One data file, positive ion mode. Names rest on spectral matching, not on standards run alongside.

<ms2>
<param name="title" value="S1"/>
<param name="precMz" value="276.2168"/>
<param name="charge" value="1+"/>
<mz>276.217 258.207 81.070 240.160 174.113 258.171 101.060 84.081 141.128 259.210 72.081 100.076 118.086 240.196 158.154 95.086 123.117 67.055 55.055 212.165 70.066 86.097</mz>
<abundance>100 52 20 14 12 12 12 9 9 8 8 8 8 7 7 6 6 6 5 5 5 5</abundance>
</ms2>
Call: Main product ions: 258.207 C14H28NO3+, 174.113 C8H16NO3+, 141.128 C9H17O+, 101.060 C5H9O2+, 84.081 C5H10N+, 81.070 C6H9+. Likely formula C14H29NO4 ([M+H]+, ion C14H30NO4+). (p = 0.91). Observed at 136 s.

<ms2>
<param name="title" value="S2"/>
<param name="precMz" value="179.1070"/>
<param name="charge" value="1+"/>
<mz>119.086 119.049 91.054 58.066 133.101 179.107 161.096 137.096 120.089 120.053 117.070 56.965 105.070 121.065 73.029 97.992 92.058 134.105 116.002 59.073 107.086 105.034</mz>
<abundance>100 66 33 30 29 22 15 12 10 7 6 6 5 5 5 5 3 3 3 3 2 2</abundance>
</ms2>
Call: Fragment formulas: 119.086 C9H11+, 119.049 C8H7O+. Composition C11H15O2+; not identified further. (p = 1.00). Observed at 139 s.

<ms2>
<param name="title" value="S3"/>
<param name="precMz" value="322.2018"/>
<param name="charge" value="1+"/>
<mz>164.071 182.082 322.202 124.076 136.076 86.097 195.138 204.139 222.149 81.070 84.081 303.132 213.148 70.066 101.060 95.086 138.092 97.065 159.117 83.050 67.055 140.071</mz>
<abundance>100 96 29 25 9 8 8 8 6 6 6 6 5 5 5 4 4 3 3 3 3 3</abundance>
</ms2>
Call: Peaks explained: 182.082 C9H12NO3+, 164.071 C9H10NO2+, 124.076 C7H10NO+. Composition C18H28NO4+; not identified further. (p = 1.00). Observed at 141 s.

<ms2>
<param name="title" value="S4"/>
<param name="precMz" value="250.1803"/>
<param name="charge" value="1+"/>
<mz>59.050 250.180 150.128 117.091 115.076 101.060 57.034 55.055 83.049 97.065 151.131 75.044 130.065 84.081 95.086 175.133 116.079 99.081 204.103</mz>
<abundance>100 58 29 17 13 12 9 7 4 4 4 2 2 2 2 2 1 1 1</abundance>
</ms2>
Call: Peaks explained: 150.128 C10H16N+, 117.091 C6H13O2+, 115.076 C6H11O2+, 59.050 C3H7O+. Composition C15H24NO2+; not identified further. (p = 1.00). Observed at 145 s.

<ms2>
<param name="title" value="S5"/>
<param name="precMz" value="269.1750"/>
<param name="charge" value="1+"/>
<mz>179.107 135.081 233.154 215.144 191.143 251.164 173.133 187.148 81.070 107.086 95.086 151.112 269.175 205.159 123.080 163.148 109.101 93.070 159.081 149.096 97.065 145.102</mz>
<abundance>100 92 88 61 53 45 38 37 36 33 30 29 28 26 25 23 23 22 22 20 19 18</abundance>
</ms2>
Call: Composition C15H25O4+; not identified further. (p = 1.00). Observed at 148 s.

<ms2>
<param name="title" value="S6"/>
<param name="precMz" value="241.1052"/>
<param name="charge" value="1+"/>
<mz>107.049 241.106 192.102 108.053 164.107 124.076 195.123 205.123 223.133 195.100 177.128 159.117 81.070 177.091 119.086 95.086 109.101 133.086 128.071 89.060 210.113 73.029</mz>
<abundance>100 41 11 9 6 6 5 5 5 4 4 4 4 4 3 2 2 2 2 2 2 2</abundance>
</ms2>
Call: Likely formula C10H18O5 ([M+Na]+, ion C10H18NaO5+). This ion alone may not settle the call. (p = 0.91). Observed at 151 s.

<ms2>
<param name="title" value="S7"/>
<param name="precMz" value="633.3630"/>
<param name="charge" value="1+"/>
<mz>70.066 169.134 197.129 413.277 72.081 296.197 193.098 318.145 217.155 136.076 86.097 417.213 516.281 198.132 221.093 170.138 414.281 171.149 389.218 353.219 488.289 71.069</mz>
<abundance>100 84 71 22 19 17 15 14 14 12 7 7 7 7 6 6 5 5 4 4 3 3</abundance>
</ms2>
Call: Fragments: 413.277 C20H37N4O5+, 296.197 C15H26N3O3+, 197.129 C10H17N2O2+, 169.134 C9H17N2O+, 72.081 C4H10N+, 70.066 C4H8N+. Likely formula C31H48N6O8 ([M+H]+, ion C31H49N6O8+). Class: Polypeptides. (p = 0.95). Observed at 154 s.
Candidates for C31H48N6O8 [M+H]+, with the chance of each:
0.22 CC(C)C(NC(=O)C(NC(=O)C(NC(=O)C1CCCN1C(=O)C(Cc1ccc(O)cc1)NC(=O)CN)C(C)C)C(C)C)C(=O)O (in silico)
0.78 other

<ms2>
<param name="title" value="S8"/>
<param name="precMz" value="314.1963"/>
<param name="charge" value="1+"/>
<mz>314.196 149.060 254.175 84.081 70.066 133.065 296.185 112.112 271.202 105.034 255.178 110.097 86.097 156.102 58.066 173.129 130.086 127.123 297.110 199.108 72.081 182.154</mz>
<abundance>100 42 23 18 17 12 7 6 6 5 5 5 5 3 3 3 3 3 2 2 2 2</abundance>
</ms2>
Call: Peaks explained: 254.175 C14H24NO3+, 149.060 C9H9O2+, 84.081 C5H10N+. Formula only (level 4): C16H27NO5, [M+H]+. Observed at 156 s.

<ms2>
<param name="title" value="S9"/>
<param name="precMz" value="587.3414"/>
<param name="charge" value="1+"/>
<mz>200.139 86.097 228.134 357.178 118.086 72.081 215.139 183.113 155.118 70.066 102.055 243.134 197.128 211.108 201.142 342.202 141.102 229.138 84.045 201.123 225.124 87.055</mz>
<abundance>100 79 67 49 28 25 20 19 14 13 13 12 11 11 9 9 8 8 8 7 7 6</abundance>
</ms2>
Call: Assigned ions: 228.134 C10H18N3O3+, 200.139 C9H18N3O2+, 86.097 C5H12N+. Likely formula C26H46N6O9 ([M+H]+, ion C26H47N6O9+). Class: Carboxylic acids and derivatives. (p = 0.93). Observed at 157 s.

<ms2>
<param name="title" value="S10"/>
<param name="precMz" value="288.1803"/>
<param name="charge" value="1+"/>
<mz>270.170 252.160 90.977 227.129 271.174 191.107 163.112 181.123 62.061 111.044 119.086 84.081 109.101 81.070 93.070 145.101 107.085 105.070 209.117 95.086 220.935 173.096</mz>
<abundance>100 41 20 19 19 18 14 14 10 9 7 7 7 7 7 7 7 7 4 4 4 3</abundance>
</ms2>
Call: Assigned ions: 270.170 C14H24NO4+, 252.160 C14H22NO3+, 227.129 C12H19O4+, 191.107 C12H15O2+. Likely formula C14H25NO5 ([M+H]+, ion C14H26NO5+). (p = 0.96). Observed at 157 s.
Candidates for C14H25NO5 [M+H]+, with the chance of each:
0.31 O=C(O)CCCCCCCC(=O)CCC(=O)NCCO
0.69 other

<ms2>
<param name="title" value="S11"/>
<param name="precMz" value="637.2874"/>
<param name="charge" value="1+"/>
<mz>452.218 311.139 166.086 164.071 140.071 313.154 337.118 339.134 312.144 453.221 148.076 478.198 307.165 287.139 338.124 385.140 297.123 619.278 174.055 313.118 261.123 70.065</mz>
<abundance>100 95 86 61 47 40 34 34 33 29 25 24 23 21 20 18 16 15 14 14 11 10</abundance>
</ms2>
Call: Fragment formulas: 452.218 C25H30N3O5+, 311.139 C18H19N2O3+, 166.086 C9H12NO2+. Likely formula C33H40N4O9 ([M+H]+, ion C33H41N4O9+). Class: Tetrapyrroles and derivatives. (p = 0.91). Observed at 158 s.
Candidates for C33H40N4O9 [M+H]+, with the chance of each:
0.06 CC1=C(CCC(=O)O)C(=Cc2[nH]c(CC3NC(=O)C(C(O)CO)=C3C)c(C)c2CCC(=O)O)N=C1C=C1NC(=O)C(C)=C1CCO (in silico)
0.05 Cc1c(C=O)[nH]c(Cc2[nH]c3c(c2C)C(=O)C(C(=O)O)C3c2[nH]c(CC3NC(=O)C(CO)C3C)c(C)c2CCC(=O)O)c1CCO (in silico)
0.89 other

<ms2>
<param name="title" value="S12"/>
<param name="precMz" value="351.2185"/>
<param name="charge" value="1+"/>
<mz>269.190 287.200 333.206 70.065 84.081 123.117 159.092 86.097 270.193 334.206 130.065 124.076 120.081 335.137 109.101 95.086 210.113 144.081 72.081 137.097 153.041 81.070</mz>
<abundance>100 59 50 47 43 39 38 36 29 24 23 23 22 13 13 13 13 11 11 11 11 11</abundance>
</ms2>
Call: Peaks explained: 333.206 C21H25N4+, 269.190 C19H25O+. Formula only (level 4): C21H26N4O, [M+H]+. Observed at 160 s.

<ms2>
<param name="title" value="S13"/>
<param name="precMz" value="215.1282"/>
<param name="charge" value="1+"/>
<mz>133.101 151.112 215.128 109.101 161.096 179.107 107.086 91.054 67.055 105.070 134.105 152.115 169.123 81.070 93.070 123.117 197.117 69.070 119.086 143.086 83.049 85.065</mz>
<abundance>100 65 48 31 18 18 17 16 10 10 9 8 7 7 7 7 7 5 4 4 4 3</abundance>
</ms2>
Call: Assigned ions: 151.112 C10H15O+, 133.101 C10H13+. Composition C11H19O4+; not identified further. (p = 1.00). Observed at 162 s.

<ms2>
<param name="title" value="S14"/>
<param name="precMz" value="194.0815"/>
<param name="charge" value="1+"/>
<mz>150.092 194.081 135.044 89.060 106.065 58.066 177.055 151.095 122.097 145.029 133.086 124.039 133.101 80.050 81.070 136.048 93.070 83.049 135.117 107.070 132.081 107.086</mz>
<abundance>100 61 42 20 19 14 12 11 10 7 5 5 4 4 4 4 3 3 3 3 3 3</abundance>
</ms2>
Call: Fragments: 177.055 C10H9O3+, 150.092 C9H12NO+, 135.044 C8H7O2+, 106.065 C7H8N+, 89.060 C4H9O2+, 58.066 C3H8N+. Best ion formula, uncertain: C10H12NO3+. (p = 0.54). Observed at 164 s.

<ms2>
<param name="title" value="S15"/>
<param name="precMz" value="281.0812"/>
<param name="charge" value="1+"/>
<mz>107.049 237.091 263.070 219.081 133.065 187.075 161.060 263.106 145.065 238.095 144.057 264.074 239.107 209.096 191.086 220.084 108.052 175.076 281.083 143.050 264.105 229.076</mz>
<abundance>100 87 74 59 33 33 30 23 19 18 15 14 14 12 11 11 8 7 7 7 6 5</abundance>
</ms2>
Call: Main product ions: 263.070 C17H11O3+, 237.091 C16H13O2+, 107.049 C7H7O+. Composition C17H13O4+; not identified further. (p = 1.00). Observed at 165 s.

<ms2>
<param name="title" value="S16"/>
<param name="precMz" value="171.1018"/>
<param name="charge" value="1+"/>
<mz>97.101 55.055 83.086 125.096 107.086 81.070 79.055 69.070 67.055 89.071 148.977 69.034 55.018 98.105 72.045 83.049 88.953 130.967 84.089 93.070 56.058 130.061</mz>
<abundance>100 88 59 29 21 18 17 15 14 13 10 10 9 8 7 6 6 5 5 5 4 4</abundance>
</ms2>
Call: Peaks explained: 125.096 C8H13O+, 97.101 C7H13+, 83.086 C6H11+, 55.055 C4H7+. Composition C9H15O3+; not identified further. Class: Lactones. (p = 1.00). Observed at 165 s.

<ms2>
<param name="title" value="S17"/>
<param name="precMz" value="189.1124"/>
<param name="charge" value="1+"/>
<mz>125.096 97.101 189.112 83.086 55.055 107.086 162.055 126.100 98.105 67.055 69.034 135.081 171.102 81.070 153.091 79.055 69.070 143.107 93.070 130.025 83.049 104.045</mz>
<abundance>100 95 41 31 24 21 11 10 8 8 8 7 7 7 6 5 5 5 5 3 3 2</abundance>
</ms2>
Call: Peaks explained: 125.096 C8H13O+, 97.101 C7H13+, 83.086 C6H11+, 55.055 C4H7+. C9H16O4, seen as [M+H]+. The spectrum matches Azelaic acid, O=C(O)CCCCCCCC(=O)O (MSI level 2). Observed at 167 s.

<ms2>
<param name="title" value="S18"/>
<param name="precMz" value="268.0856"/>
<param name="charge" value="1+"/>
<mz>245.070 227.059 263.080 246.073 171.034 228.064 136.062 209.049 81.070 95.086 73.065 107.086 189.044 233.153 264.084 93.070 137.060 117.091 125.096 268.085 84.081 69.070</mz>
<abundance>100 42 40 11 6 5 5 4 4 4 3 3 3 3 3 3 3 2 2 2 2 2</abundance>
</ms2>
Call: Unassigned. Observed at 167 s.

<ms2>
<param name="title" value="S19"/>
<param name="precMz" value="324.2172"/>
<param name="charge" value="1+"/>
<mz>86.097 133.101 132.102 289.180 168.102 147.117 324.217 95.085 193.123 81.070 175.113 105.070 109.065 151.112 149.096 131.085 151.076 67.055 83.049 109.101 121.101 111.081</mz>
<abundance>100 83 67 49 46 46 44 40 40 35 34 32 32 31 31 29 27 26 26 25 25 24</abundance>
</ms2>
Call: Main product ions: 133.101 C10H13+, 132.102 C6H14NO2+, 86.097 C5H12N+. Composition C18H30NO4+; not identified further. (p = 1.00). Observed at 170 s.

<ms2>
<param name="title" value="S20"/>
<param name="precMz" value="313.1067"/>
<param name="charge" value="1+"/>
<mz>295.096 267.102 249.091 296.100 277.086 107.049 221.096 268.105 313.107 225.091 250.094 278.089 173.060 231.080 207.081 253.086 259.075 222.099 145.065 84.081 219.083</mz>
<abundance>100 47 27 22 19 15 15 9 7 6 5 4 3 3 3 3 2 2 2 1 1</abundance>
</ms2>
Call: Fragment formulas: 295.096 C18H15O4+, 267.102 C17H15O3+. Likely formula C18H16O5 ([M+H]+, ion C18H17O5+). (p = 0.87). Observed at 175 s.

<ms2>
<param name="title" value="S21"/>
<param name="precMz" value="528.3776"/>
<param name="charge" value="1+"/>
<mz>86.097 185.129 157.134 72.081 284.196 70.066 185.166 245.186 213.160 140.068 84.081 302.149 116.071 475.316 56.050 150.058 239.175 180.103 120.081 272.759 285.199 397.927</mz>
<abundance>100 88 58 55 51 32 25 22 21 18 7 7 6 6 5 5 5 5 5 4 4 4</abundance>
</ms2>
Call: Fragments: 185.129 C9H17N2O2+, 157.134 C8H17N2O+, 86.097 C5H12N+. Likely formula C26H49N5O6 ([M+H]+, ion C26H50N5O6+). Class: Carboxylic acids and derivatives. (p = 0.97). Observed at 181 s.

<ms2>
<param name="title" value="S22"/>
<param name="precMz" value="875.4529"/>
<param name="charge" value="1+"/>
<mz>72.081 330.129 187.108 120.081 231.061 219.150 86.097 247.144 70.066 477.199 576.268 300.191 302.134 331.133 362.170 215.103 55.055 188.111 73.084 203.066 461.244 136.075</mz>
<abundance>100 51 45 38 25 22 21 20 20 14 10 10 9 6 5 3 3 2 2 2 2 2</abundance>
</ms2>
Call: Assigned ions: 231.061 C8H11N2O6+, 187.108 C8H15N2O3+, 120.081 C8H10N+, 72.081 C4H10N+. Likely formula C41H62N8O13 ([M+H]+, ion C41H63N8O13+). (p = 0.94). Observed at 181 s.

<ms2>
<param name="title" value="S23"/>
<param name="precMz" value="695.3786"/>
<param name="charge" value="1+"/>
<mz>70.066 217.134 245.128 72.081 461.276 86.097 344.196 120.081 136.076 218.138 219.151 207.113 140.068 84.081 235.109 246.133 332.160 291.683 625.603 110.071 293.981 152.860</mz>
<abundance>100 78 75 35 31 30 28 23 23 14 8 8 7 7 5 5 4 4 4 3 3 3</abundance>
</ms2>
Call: Main product ions: 217.134 C13H17N2O+, 70.066 C4H8N+. Likely formula C36H50N6O8 ([M+H]+, ion C36H51N6O8+). Class: Polypeptides. (p = 0.98). Observed at 181 s.
Candidates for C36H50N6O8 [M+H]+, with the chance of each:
0.23 CC(NC(=O)C(N)Cc1ccc(O)cc1)C(=O)N1CCCC1C(=O)NC(Cc1ccccc1)C(=O)NC(C(=O)NC(C(=O)O)C(C)C)C(C)C (in silico)
0.77 other

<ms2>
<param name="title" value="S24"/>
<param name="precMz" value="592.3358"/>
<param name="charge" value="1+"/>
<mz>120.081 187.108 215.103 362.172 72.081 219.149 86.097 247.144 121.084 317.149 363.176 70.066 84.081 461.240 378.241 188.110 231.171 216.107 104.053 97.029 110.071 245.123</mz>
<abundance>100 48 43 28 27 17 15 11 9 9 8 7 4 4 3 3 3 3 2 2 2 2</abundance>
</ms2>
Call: Likely formula C29H45N5O8 ([M+H]+, ion C29H46N5O8+). (p = 0.98). Observed at 184 s.
Candidates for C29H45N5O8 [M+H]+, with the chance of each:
0.05 CCC(C)C(NC(=O)C(NC(=O)C(Cc1ccccc1)NC(=O)C(NC(=O)C(N)CC(=O)O)C(C)C)C(C)C)C(=O)O (in silico)
0.05 CC(C)CC(NC(=O)C(NC(=O)C(Cc1ccccc1)NC(=O)C(NC(=O)C(N)CC(=O)O)C(C)C)C(C)C)C(=O)O (in silico)
0.90 other

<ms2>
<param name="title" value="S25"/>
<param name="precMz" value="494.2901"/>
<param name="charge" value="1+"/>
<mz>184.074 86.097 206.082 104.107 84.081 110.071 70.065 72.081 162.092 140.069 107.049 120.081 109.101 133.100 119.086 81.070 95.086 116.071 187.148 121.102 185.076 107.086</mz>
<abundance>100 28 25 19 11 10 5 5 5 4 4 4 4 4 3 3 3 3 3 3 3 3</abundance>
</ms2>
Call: Peaks explained: 206.082 C11H12NO3+, 184.074 C5H15NO4P+, 104.107 C5H14NO+, 86.097 C5H12N+, 84.081 C5H10N+, 70.065 C4H8N+. Composition C23H45NO8P+; not identified further. Class: Glycerophospholipids. (p = 0.99). Observed at 185 s.

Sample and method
Source: Mus musculus
Instrument: Q Exactive
Preparation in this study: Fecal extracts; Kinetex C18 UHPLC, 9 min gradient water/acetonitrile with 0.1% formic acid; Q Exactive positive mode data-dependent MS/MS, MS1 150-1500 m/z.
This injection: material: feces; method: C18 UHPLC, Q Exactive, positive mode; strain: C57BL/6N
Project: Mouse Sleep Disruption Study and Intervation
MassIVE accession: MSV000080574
